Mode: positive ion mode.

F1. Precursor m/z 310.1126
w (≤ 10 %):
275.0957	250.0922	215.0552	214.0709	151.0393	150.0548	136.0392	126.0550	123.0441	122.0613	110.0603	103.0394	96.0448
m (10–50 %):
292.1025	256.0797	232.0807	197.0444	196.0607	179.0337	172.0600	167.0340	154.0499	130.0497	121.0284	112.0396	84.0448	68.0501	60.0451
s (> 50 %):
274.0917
[M+H]+, C11H19NO9, CC(=O)NC1C(O)CC(O)(C(=O)O)OC1C(O)C(O)CO, N-acetylneuraminate [level 2] Ambiguous: Aceneuramic acid (CC(=O)NC(C(O)CC(=O)C(=O)O)C(O)C(O)C(O)CO) fits too. Belongs to Organooxygen compounds. RT = 678 s.
Peak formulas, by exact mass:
m/z 60.0451 C2H6NO+
m/z 68.0501 C4H6N+
m/z 84.0448 C4H6NO+
m/z 96.0448 C5H6NO+
m/z 103.0394 C4H7O3+
m/z 110.0603 C6H8NO+
m/z 112.0396 C5H6NO2+
m/z 121.0284 C7H5O2+
m/z 123.0441 C7H7O2+
m/z 126.0550 C6H8NO2+
m/z 130.0497 C5H8NO3+
m/z 136.0392 C7H6NO2+
m/z 150.0548 C8H8NO2+
m/z 151.0393 C8H7O3+
m/z 154.0499 C7H8NO3+
m/z 167.0340 C8H7O4+
m/z 172.0600 C7H10NO4+
m/z 179.0337 C9H7O4+
m/z 196.0607 C9H10NO4+
m/z 197.0444 C9H9O5+
m/z 214.0709 C9H12NO5+ (C2H8O4 lost)
m/z 215.0552 C9H11O6+ (C2H9NO3 lost)
m/z 232.0807 C9H14NO6+ (C2H6O3 lost)
m/z 250.0922 C9H16NO7+ (C2H4O2 lost)
m/z 274.0917 C11H16NO7+ (2 H2O lost)
m/z 292.1025 C11H18NO8+ (H2O lost)

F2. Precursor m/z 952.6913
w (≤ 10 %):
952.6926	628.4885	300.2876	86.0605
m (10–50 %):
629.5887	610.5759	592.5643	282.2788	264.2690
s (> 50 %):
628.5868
Lipid Hex2Cer 38:0;O4 (C50H97NO15, [M+H]+); chains and positions are not fixed. (p = 0.98). RT = 682 s.
Peak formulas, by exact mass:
m/z 86.0605 C4H8NO+
m/z 264.2690 C18H34N+
m/z 282.2788 C18H36NO+
m/z 610.5759 C38H76NO4+
m/z 628.5868 C38H78NO5+
m/z 952.6926 precursor

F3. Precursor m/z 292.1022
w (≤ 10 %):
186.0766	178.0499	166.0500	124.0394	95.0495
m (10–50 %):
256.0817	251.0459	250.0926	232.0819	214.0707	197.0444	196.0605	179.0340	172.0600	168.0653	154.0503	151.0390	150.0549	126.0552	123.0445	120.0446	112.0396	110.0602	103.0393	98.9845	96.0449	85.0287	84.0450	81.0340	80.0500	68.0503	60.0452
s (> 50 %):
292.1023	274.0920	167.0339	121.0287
Putatively N-acetylneuraminate (C11H19NO9, [M+H-H2O]+): CC(=O)NC1C(O)CC(O)(C(=O)O)OC1C(O)C(O)CO. RT = 683 s.
Peak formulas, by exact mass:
m/z 60.0452 C2H6NO+
m/z 68.0503 C4H6N+
m/z 80.0500 C5H6N+
m/z 81.0340 C5H5O+
m/z 84.0450 C4H6NO+
m/z 85.0287 C4H5O2+
m/z 103.0393 C4H7O3+
m/z 110.0602 C6H8NO+
m/z 112.0396 C5H6NO2+
m/z 121.0287 C7H5O2+
m/z 123.0445 C7H7O2+
m/z 124.0394 C6H6NO2+
m/z 126.0552 C6H8NO2+
m/z 150.0549 C8H8NO2+
m/z 151.0390 C8H7O3+
m/z 154.0503 C7H8NO3+
m/z 166.0500 C8H8NO3+
m/z 167.0339 C8H7O4+
m/z 168.0653 C8H10NO3+
m/z 172.0600 C7H10NO4+
m/z 178.0499 C9H8NO3+
m/z 179.0340 C9H7O4+
m/z 186.0766 C8H12NO4+
m/z 196.0605 C9H10NO4+ (C2H8O4 lost)
m/z 197.0444 C9H9O5+ (C2H9NO3 lost)
m/z 214.0707 C9H12NO5+ (C2H6O3 lost)
m/z 232.0819 C9H14NO6+ (C2H4O2 lost)
m/z 250.0926 C9H16NO7+ (C2H2O lost)
m/z 256.0817 C11H14NO6+ (2 H2O lost)
m/z 274.0920 C11H16NO7+ (H2O lost)
m/z 292.1023 precursor

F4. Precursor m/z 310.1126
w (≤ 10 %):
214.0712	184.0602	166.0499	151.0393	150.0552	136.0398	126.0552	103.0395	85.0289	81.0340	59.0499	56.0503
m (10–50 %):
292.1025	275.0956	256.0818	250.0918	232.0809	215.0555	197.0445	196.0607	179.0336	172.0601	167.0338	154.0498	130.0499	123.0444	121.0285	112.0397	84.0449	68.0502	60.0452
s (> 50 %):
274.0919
C11H19NO9, seen as [M+H]+. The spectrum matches N-acetylneuraminate, C1(O)(C(=O)O)CC(O)C(NC(C)=O)C(C(O)C(O)CO)O1 (MSI level 2). Ambiguous: Aceneuramic acid (CC(=O)NC(C(O)CC(=O)C(=O)O)C(O)C(O)C(O)CO) fits too. Class: Organic oxygen compounds / Organooxygen compounds. RT = 689 s.
Peak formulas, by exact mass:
m/z 60.0452 C2H6NO+
m/z 68.0502 C4H6N+
m/z 81.0340 C5H5O+
m/z 84.0449 C4H6NO+
m/z 85.0289 C4H5O2+
m/z 103.0395 C4H7O3+
m/z 112.0397 C5H6NO2+
m/z 121.0285 C7H5O2+
m/z 123.0444 C7H7O2+
m/z 126.0552 C6H8NO2+
m/z 130.0499 C5H8NO3+
m/z 136.0398 C7H6NO2+
m/z 150.0552 C8H8NO2+
m/z 151.0393 C8H7O3+
m/z 154.0498 C7H8NO3+
m/z 166.0499 C8H8NO3+
m/z 167.0338 C8H7O4+
m/z 172.0601 C7H10NO4+
m/z 179.0336 C9H7O4+
m/z 184.0602 C8H10NO4+
m/z 196.0607 C9H10NO4+
m/z 197.0445 C9H9O5+
m/z 214.0712 C9H12NO5+ (C2H8O4 lost)
m/z 215.0555 C9H11O6+ (C2H9NO3 lost)
m/z 232.0809 C9H14NO6+ (C2H6O3 lost)
m/z 250.0918 C9H16NO7+ (C2H4O2 lost)
m/z 256.0818 C11H14NO6+ (3 H2O lost)
m/z 274.0919 C11H16NO7+ (2 H2O lost)
m/z 292.1025 C11H18NO8+ (H2O lost)

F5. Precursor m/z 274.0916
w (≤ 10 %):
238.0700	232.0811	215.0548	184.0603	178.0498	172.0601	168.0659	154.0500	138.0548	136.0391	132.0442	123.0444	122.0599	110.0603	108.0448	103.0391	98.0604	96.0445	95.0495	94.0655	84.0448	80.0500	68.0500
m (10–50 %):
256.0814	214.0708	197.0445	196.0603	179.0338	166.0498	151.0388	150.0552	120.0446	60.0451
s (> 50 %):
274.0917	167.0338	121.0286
Composition C11H16NO7+; not identified further. Class: Organooxygen compounds. (p = 1.00). RT = 689 s.
Peak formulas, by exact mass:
m/z 60.0451 C2H6NO+
m/z 68.0500 C4H6N+
m/z 80.0500 C5H6N+
m/z 84.0448 C4H6NO+
m/z 94.0655 C6H8N+
m/z 95.0495 C6H7O+
m/z 96.0445 C5H6NO+
m/z 98.0604 C5H8NO+
m/z 103.0391 C4H7O3+
m/z 108.0448 C6H6NO+
m/z 110.0603 C6H8NO+
m/z 120.0446 C7H6NO+
m/z 121.0286 C7H5O2+
m/z 122.0599 C7H8NO+
m/z 123.0444 C7H7O2+
m/z 132.0442 C8H6NO+
m/z 136.0391 C7H6NO2+
m/z 138.0548 C7H8NO2+
m/z 150.0552 C8H8NO2+
m/z 151.0388 C8H7O3+
m/z 154.0500 C7H8NO3+
m/z 166.0498 C8H8NO3+
m/z 167.0338 C8H7O4+
m/z 168.0659 C8H10NO3+
m/z 172.0601 C7H10NO4+
m/z 178.0498 C9H8NO3+ (C2H8O4 lost)
m/z 179.0338 C9H7O4+ (C2H9NO3 lost)
m/z 184.0603 C8H10NO4+ (C3H6O3 lost)
m/z 196.0603 C9H10NO4+ (C2H6O3 lost)
m/z 197.0445 C9H9O5+ (C2H7NO2 lost)
m/z 214.0708 C9H12NO5+ (C2H4O2 lost)
m/z 215.0548 C9H11O6+ (C2H5NO lost)
m/z 232.0811 C9H14NO6+ (C2H2O lost)
m/z 256.0814 C11H14NO6+ (H2O lost)
m/z 274.0917 precursor

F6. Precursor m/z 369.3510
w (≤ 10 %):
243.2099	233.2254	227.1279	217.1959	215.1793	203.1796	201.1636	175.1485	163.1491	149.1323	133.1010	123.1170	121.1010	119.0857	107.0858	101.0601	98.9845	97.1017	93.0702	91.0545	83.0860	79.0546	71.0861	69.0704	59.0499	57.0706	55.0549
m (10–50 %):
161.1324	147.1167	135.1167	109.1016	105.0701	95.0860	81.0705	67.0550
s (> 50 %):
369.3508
Composition C27H45+; not identified further. Class: Steroids and steroid derivatives. (p = 1.00). RT = 689 s.
Possible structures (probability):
Cholestan-3-One, CC(C)CCCC(C)C1CCC2C3CCC4CC(=O)CCC4(C)C3CCC12C as [M+H-H2O]+: 0.18
5-beta-cholestan-3-beta,6-beta-diol, CC(C)CCCC(C)C1CCC2C3CC(O)C4CC(O)CCC4(C)C3CCC12C as [M+H-2H2O]+: 0.07
5beta-cholestane-3alpha,7alpha-diol, CC(C)CCCC(C)C1CCC2C3C(O)CC4CC(O)CCC4(C)C3CCC12C as [M+H-2H2O]+: 0.06
5alpha-Hydroxycholesterol, CC(C)CCCC(C)C1CCC2C3CCC4(O)CC(O)CCC4(C)C3CCC12C as [M+H-2H2O]+: 0.06
CC(C)CCCC(C)C1CCC2C3CCC4CC(O)CC(O)C4(C)C3CCC12C as [M+H-2H2O]+: 0.05
none of these: 0.58
Peak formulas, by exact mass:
m/z 55.0549 C4H7+
m/z 57.0706 C4H9+
m/z 67.0550 C5H7+
m/z 69.0704 C5H9+
m/z 71.0861 C5H11+
m/z 79.0546 C6H7+
m/z 81.0705 C6H9+
m/z 83.0860 C6H11+
m/z 91.0545 C7H7+
m/z 93.0702 C7H9+
m/z 95.0860 C7H11+
m/z 97.1017 C7H13+
m/z 105.0701 C8H9+
m/z 107.0858 C8H11+
m/z 109.1016 C8H13+
m/z 119.0857 C9H11+
m/z 121.1010 C9H13+
m/z 123.1170 C9H15+
m/z 133.1010 C10H13+
m/z 135.1167 C10H15+
m/z 147.1167 C11H15+
m/z 149.1323 C11H17+
m/z 161.1324 C12H17+
m/z 163.1491 C12H19+
m/z 175.1485 C13H19+
m/z 201.1636 C15H21+
m/z 203.1796 C15H23+
m/z 215.1793 C16H23+
m/z 217.1959 C16H25+
m/z 243.2099 C18H27+
m/z 369.3508 precursor

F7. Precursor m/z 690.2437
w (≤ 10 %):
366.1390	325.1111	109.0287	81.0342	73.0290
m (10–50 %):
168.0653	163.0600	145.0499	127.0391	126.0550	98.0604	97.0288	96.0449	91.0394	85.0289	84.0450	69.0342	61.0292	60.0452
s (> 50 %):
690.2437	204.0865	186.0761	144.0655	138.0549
Composition C26H44NO20+; not identified further. Class: Organooxygen compounds. (p = 1.00). RT = 690 s.
Peak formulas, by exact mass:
m/z 60.0452 C2H6NO+
m/z 61.0292 C2H5O2+
m/z 69.0342 C4H5O+
m/z 73.0290 C3H5O2+
m/z 81.0342 C5H5O+
m/z 84.0450 C4H6NO+
m/z 85.0289 C4H5O2+
m/z 91.0394 C3H7O3+
m/z 96.0449 C5H6NO+
m/z 97.0288 C5H5O2+
m/z 98.0604 C5H8NO+
m/z 109.0287 C6H5O2+
m/z 126.0550 C6H8NO2+
m/z 127.0391 C6H7O3+
m/z 138.0549 C7H8NO2+
m/z 144.0655 C6H10NO3+
m/z 145.0499 C6H9O4+
m/z 163.0600 C6H11O5+
m/z 168.0653 C8H10NO3+
m/z 186.0761 C8H12NO4+
m/z 204.0865 C8H14NO5+
m/z 366.1390 C14H24NO10+
m/z 690.2437 precursor

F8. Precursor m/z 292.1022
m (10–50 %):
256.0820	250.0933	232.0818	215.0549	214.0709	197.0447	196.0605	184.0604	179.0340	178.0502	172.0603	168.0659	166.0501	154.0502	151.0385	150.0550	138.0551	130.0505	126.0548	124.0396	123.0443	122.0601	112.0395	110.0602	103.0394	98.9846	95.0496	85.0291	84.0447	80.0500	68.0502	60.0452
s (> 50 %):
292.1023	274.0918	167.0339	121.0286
Putatively N-acetylneuraminate (C11H19NO9, [M+H-H2O]+): CC(=O)NC1C(O)CC(O)(C(=O)O)OC1C(O)C(O)CO. RT = 694 s.
Peak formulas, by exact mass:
m/z 60.0452 C2H6NO+
m/z 68.0502 C4H6N+
m/z 80.0500 C5H6N+
m/z 84.0447 C4H6NO+
m/z 85.0291 C4H5O2+
m/z 103.0394 C4H7O3+
m/z 110.0602 C6H8NO+
m/z 112.0395 C5H6NO2+
m/z 121.0286 C7H5O2+
m/z 122.0601 C7H8NO+
m/z 123.0443 C7H7O2+
m/z 124.0396 C6H6NO2+
m/z 126.0548 C6H8NO2+
m/z 130.0505 C5H8NO3+
m/z 138.0551 C7H8NO2+
m/z 150.0550 C8H8NO2+
m/z 151.0385 C8H7O3+
m/z 154.0502 C7H8NO3+
m/z 166.0501 C8H8NO3+
m/z 167.0339 C8H7O4+
m/z 168.0659 C8H10NO3+
m/z 172.0603 C7H10NO4+
m/z 178.0502 C9H8NO3+
m/z 179.0340 C9H7O4+
m/z 184.0604 C8H10NO4+
m/z 196.0605 C9H10NO4+ (C2H8O4 lost)
m/z 197.0447 C9H9O5+ (C2H9NO3 lost)
m/z 214.0709 C9H12NO5+ (C2H6O3 lost)
m/z 215.0549 C9H11O6+ (C2H7NO2 lost)
m/z 232.0818 C9H14NO6+ (C2H4O2 lost)
m/z 256.0820 C11H14NO6+ (2 H2O lost)
m/z 274.0918 C11H16NO7+ (H2O lost)
m/z 292.1023 precursor

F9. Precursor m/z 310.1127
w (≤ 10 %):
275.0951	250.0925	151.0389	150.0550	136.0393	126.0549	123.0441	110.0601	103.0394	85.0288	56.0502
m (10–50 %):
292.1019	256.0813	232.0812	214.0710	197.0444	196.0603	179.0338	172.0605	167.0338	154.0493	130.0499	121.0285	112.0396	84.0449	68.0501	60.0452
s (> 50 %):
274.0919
Neutral formula C11H19NO9 ([M+H]+); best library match N-acetylneuraminate, SMILES CC(=O)NC1C(O)CC(O)(C(=O)O)OC1C(O)C(O)CO. Could also be Aceneuramic acid (CC(=O)NC(C(O)CC(=O)C(=O)O)C(O)C(O)C(O)CO). (Organic oxygen compounds > Organooxygen compounds). RT = 699 s.
Peak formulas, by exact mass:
m/z 60.0452 C2H6NO+
m/z 68.0501 C4H6N+
m/z 84.0449 C4H6NO+
m/z 85.0288 C4H5O2+
m/z 103.0394 C4H7O3+
m/z 110.0601 C6H8NO+
m/z 112.0396 C5H6NO2+
m/z 121.0285 C7H5O2+
m/z 123.0441 C7H7O2+
m/z 126.0549 C6H8NO2+
m/z 130.0499 C5H8NO3+
m/z 136.0393 C7H6NO2+
m/z 150.0550 C8H8NO2+
m/z 151.0389 C8H7O3+
m/z 154.0493 C7H8NO3+
m/z 167.0338 C8H7O4+
m/z 172.0605 C7H10NO4+
m/z 179.0338 C9H7O4+
m/z 196.0603 C9H10NO4+
m/z 197.0444 C9H9O5+
m/z 214.0710 C9H12NO5+ (C2H8O4 lost)
m/z 232.0812 C9H14NO6+ (C2H6O3 lost)
m/z 250.0925 C9H16NO7+ (C2H4O2 lost)
m/z 256.0813 C11H14NO6+ (3 H2O lost)
m/z 274.0919 C11H16NO7+ (2 H2O lost)
m/z 292.1019 C11H18NO8+ (H2O lost)

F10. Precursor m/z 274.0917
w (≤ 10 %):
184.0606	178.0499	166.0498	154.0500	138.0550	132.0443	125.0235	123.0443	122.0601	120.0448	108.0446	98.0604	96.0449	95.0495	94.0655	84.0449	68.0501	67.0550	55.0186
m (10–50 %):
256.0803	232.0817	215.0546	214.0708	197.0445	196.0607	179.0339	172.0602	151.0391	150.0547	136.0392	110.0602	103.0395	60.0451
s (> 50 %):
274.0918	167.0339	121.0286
Composition C11H16NO7+; not identified further. Class: Organooxygen compounds. (p = 1.00). RT = 699 s.
Peak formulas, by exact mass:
m/z 55.0186 C3H3O+
m/z 60.0451 C2H6NO+
m/z 67.0550 C5H7+
m/z 68.0501 C4H6N+
m/z 84.0449 C4H6NO+
m/z 94.0655 C6H8N+
m/z 95.0495 C6H7O+
m/z 96.0449 C5H6NO+
m/z 98.0604 C5H8NO+
m/z 103.0395 C4H7O3+
m/z 108.0446 C6H6NO+
m/z 110.0602 C6H8NO+
m/z 120.0448 C7H6NO+
m/z 121.0286 C7H5O2+
m/z 122.0601 C7H8NO+
m/z 123.0443 C7H7O2+
m/z 125.0235 C6H5O3+
m/z 132.0443 C8H6NO+
m/z 136.0392 C7H6NO2+
m/z 138.0550 C7H8NO2+
m/z 150.0547 C8H8NO2+
m/z 151.0391 C8H7O3+
m/z 154.0500 C7H8NO3+
m/z 166.0498 C8H8NO3+
m/z 167.0339 C8H7O4+
m/z 172.0602 C7H10NO4+
m/z 178.0499 C9H8NO3+ (C2H8O4 lost)
m/z 179.0339 C9H7O4+ (C2H9NO3 lost)
m/z 184.0606 C8H10NO4+ (C3H6O3 lost)
m/z 196.0607 C9H10NO4+ (C2H6O3 lost)
m/z 197.0445 C9H9O5+ (C2H7NO2 lost)
m/z 214.0708 C9H12NO5+ (C2H4O2 lost)
m/z 215.0546 C9H11O6+ (C2H5NO lost)
m/z 232.0817 C9H14NO6+ (C2H2O lost)
m/z 274.0918 precursor

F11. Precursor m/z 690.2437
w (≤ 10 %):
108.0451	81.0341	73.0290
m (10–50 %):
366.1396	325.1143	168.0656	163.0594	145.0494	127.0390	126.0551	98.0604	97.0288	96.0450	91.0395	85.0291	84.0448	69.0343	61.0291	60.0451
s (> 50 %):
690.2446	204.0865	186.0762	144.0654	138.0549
Composition C26H44NO20+; not identified further. Class: Organooxygen compounds. (p = 1.00). RT = 701 s.
Peak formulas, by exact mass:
m/z 60.0451 C2H6NO+
m/z 61.0291 C2H5O2+
m/z 69.0343 C4H5O+
m/z 73.0290 C3H5O2+
m/z 81.0341 C5H5O+
m/z 84.0448 C4H6NO+
m/z 85.0291 C4H5O2+
m/z 91.0395 C3H7O3+
m/z 96.0450 C5H6NO+
m/z 97.0288 C5H5O2+
m/z 98.0604 C5H8NO+
m/z 108.0451 C6H6NO+
m/z 126.0551 C6H8NO2+
m/z 127.0390 C6H7O3+
m/z 138.0549 C7H8NO2+
m/z 144.0654 C6H10NO3+
m/z 145.0494 C6H9O4+
m/z 163.0594 C6H11O5+
m/z 168.0656 C8H10NO3+
m/z 186.0762 C8H12NO4+
m/z 204.0865 C8H14NO5+
m/z 366.1396 C14H24NO10+
m/z 690.2446 precursor

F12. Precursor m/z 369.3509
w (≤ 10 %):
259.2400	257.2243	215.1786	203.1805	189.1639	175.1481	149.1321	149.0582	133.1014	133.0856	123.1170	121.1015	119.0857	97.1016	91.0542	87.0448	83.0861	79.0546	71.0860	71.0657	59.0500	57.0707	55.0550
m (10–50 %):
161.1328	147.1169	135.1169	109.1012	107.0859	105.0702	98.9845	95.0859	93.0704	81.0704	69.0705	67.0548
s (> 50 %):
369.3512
Composition C27H45+; not identified further. Class: Steroids and steroid derivatives. (p = 1.00). RT = 702 s.
Peak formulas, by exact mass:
m/z 55.0550 C4H7+
m/z 57.0707 C4H9+
m/z 67.0548 C5H7+
m/z 69.0705 C5H9+
m/z 71.0860 C5H11+
m/z 79.0546 C6H7+
m/z 81.0704 C6H9+
m/z 83.0861 C6H11+
m/z 91.0542 C7H7+
m/z 93.0704 C7H9+
m/z 95.0859 C7H11+
m/z 97.1016 C7H13+
m/z 105.0702 C8H9+
m/z 107.0859 C8H11+
m/z 109.1012 C8H13+
m/z 119.0857 C9H11+
m/z 121.1015 C9H13+
m/z 123.1170 C9H15+
m/z 133.1014 C10H13+
m/z 135.1169 C10H15+
m/z 147.1169 C11H15+
m/z 149.1321 C11H17+
m/z 161.1328 C12H17+
m/z 175.1481 C13H19+
m/z 189.1639 C14H21+
m/z 203.1805 C15H23+
m/z 215.1786 C16H23+
m/z 369.3512 precursor

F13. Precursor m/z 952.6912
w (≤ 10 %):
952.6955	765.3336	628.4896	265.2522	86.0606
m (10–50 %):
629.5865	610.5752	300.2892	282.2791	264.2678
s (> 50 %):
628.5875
Lipid Hex2Cer 38:0;O4 (C50H97NO15, [M+H]+); chains and positions are not fixed. (p = 0.98). RT = 707 s.
Peak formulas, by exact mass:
m/z 86.0606 C4H8NO+
m/z 264.2678 C18H34N+
m/z 265.2522 C18H33O+
m/z 282.2791 C18H36NO+
m/z 300.2892 C18H38NO2+
m/z 628.5875 C38H78NO5+
m/z 952.6955 precursor

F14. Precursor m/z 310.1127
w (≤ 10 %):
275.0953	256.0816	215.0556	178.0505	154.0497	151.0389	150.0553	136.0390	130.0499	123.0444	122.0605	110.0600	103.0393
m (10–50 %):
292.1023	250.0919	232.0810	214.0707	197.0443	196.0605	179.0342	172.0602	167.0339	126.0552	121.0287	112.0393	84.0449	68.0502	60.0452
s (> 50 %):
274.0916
Likely formula C11H19NO9 ([M+H]+, ion C11H20NO9+). (p = 0.97). RT = 710 s.
Possible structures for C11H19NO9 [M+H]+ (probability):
N-acetylneuraminate, CC(=O)NC1C(O)CC(O)(C(=O)O)OC1C(O)C(O)CO: 0.30
Aceneuramic acid, CC(=O)NC(C(O)CC(=O)C(=O)O)C(O)C(O)C(O)CO: 0.10
CC(=O)NC1C(O)CC(O)(C(=O)O)OC(CO)C(O)C1O: 0.04
CC(=O)NC1C(C(=O)O)OC(C(O)C(O)CO)C(O)C1O: 0.03
none of these: 0.53
Peak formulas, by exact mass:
m/z 60.0452 C2H6NO+
m/z 68.0502 C4H6N+
m/z 84.0449 C4H6NO+
m/z 103.0393 C4H7O3+
m/z 110.0600 C6H8NO+
m/z 112.0393 C5H6NO2+
m/z 121.0287 C7H5O2+
m/z 122.0605 C7H8NO+
m/z 123.0444 C7H7O2+
m/z 126.0552 C6H8NO2+
m/z 130.0499 C5H8NO3+
m/z 136.0390 C7H6NO2+
m/z 150.0553 C8H8NO2+
m/z 151.0389 C8H7O3+
m/z 154.0497 C7H8NO3+
m/z 167.0339 C8H7O4+
m/z 172.0602 C7H10NO4+
m/z 178.0505 C9H8NO3+
m/z 179.0342 C9H7O4+
m/z 196.0605 C9H10NO4+
m/z 197.0443 C9H9O5+
m/z 214.0707 C9H12NO5+ (C2H8O4 lost)
m/z 215.0556 C9H11O6+ (C2H9NO3 lost)
m/z 232.0810 C9H14NO6+ (C2H6O3 lost)
m/z 250.0919 C9H16NO7+ (C2H4O2 lost)
m/z 256.0816 C11H14NO6+ (3 H2O lost)
m/z 274.0916 C11H16NO7+ (2 H2O lost)
m/z 292.1023 C11H18NO8+ (H2O lost)

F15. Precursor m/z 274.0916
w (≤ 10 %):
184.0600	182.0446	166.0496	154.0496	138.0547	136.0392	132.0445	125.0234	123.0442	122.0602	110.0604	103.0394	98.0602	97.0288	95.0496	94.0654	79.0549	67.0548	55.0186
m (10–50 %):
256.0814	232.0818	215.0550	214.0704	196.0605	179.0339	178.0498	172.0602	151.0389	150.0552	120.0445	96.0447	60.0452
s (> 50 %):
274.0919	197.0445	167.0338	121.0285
Composition C11H16NO7+; not identified further. Class: Organooxygen compounds. (p = 1.00). RT = 710 s.
Peak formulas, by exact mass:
m/z 55.0186 C3H3O+
m/z 60.0452 C2H6NO+
m/z 67.0548 C5H7+
m/z 79.0549 C6H7+
m/z 94.0654 C6H8N+
m/z 95.0496 C6H7O+
m/z 96.0447 C5H6NO+
m/z 97.0288 C5H5O2+
m/z 98.0602 C5H8NO+
m/z 103.0394 C4H7O3+
m/z 110.0604 C6H8NO+
m/z 120.0445 C7H6NO+
m/z 121.0285 C7H5O2+
m/z 122.0602 C7H8NO+
m/z 123.0442 C7H7O2+
m/z 125.0234 C6H5O3+
m/z 132.0445 C8H6NO+
m/z 136.0392 C7H6NO2+
m/z 138.0547 C7H8NO2+
m/z 150.0552 C8H8NO2+
m/z 151.0389 C8H7O3+
m/z 154.0496 C7H8NO3+
m/z 166.0496 C8H8NO3+
m/z 167.0338 C8H7O4+
m/z 172.0602 C7H10NO4+
m/z 178.0498 C9H8NO3+ (C2H8O4 lost)
m/z 179.0339 C9H7O4+ (C2H9NO3 lost)
m/z 182.0446 C8H8NO4+ (C3H8O3 lost)
m/z 184.0600 C8H10NO4+ (C3H6O3 lost)
m/z 196.0605 C9H10NO4+ (C2H6O3 lost)
m/z 197.0445 C9H9O5+ (C2H7NO2 lost)
m/z 214.0704 C9H12NO5+ (C2H4O2 lost)
m/z 215.0550 C9H11O6+ (C2H5NO lost)
m/z 232.0818 C9H14NO6+ (C2H2O lost)
m/z 256.0814 C11H14NO6+ (H2O lost)
m/z 274.0919 precursor

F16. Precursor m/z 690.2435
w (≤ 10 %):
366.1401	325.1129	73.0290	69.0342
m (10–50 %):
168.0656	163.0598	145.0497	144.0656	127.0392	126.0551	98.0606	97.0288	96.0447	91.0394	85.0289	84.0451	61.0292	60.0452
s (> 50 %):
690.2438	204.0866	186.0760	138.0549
Composition C26H44NO20+; not identified further. Class: Organooxygen compounds. (p = 1.00). RT = 712 s.
Peak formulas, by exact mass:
m/z 60.0452 C2H6NO+
m/z 61.0292 C2H5O2+
m/z 69.0342 C4H5O+
m/z 73.0290 C3H5O2+
m/z 84.0451 C4H6NO+
m/z 85.0289 C4H5O2+
m/z 91.0394 C3H7O3+
m/z 96.0447 C5H6NO+
m/z 97.0288 C5H5O2+
m/z 98.0606 C5H8NO+
m/z 126.0551 C6H8NO2+
m/z 127.0392 C6H7O3+
m/z 138.0549 C7H8NO2+
m/z 144.0656 C6H10NO3+
m/z 145.0497 C6H9O4+
m/z 163.0598 C6H11O5+
m/z 168.0656 C8H10NO3+
m/z 186.0760 C8H12NO4+
m/z 204.0866 C8H14NO5+
m/z 325.1129 C12H21O10+
m/z 366.1401 C14H24NO10+
m/z 690.2438 precursor

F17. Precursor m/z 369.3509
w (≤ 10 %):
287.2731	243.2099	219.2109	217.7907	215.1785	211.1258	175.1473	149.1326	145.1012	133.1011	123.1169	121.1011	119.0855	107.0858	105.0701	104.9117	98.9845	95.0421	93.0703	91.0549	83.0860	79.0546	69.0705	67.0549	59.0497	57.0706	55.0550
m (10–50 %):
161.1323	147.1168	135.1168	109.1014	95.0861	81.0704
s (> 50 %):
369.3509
Composition C27H45+; not identified further. Class: Steroids and steroid derivatives. (p = 1.00). RT = 714 s.
Peak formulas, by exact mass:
m/z 55.0550 C4H7+
m/z 57.0706 C4H9+
m/z 67.0549 C5H7+
m/z 69.0705 C5H9+
m/z 79.0546 C6H7+
m/z 81.0704 C6H9+
m/z 83.0860 C6H11+
m/z 91.0549 C7H7+
m/z 93.0703 C7H9+
m/z 95.0861 C7H11+
m/z 105.0701 C8H9+
m/z 107.0858 C8H11+
m/z 109.1014 C8H13+
m/z 119.0855 C9H11+
m/z 121.1011 C9H13+
m/z 123.1169 C9H15+
m/z 133.1011 C10H13+
m/z 135.1168 C10H15+
m/z 145.1012 C11H13+
m/z 147.1168 C11H15+
m/z 149.1326 C11H17+
m/z 161.1323 C12H17+
m/z 175.1473 C13H19+
m/z 219.2109 C16H27+
m/z 243.2099 C18H27+
m/z 287.2731 C21H35+ (C6H10 lost)
m/z 369.3509 precursor

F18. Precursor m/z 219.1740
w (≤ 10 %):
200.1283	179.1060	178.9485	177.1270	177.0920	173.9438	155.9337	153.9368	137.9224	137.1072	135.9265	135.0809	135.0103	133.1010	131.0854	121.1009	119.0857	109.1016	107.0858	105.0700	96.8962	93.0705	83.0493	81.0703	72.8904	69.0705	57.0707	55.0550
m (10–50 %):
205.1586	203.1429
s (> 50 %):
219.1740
Composition C15H23O+; not identified further. (p = 0.99). RT = 714 s.
Possible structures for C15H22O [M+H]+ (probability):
beta-Sinensal, C=CC(=C)CCC=C(C)CCC=C(C)C=O: 0.25
Curlone, C=C1C=CC(C(C)CC(=O)C=C(C)C)CC1: 0.09
Turmerone, CC(C)=CC(=O)CC(C)C1=CCC(C)=CC1: 0.08
none of these: 0.58
Peak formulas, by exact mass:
m/z 55.0550 C4H7+
m/z 57.0707 C4H9+
m/z 69.0705 C5H9+
m/z 81.0703 C6H9+
m/z 83.0493 C5H7O+
m/z 93.0705 C7H9+
m/z 105.0700 C8H9+
m/z 107.0858 C8H11+
m/z 109.1016 C8H13+
m/z 119.0857 C9H11+
m/z 121.1009 C9H13+ (C6H10O lost)
m/z 131.0854 C10H11+ (C5H12O lost)
m/z 133.1010 C10H13+ (C5H10O lost)
m/z 135.0809 C9H11O+ (C6H12 lost)
m/z 177.1270 C12H17O+ (C3H6 lost)
m/z 203.1429 C14H19O+ (CH4 lost)
m/z 205.1586 C14H21O+ (CH2 lost)
m/z 219.1740 precursor

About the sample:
Sample: run type: blank
Study: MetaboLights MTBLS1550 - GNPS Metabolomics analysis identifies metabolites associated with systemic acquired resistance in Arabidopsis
Tags: GNPS Metabolomics MetaboLights
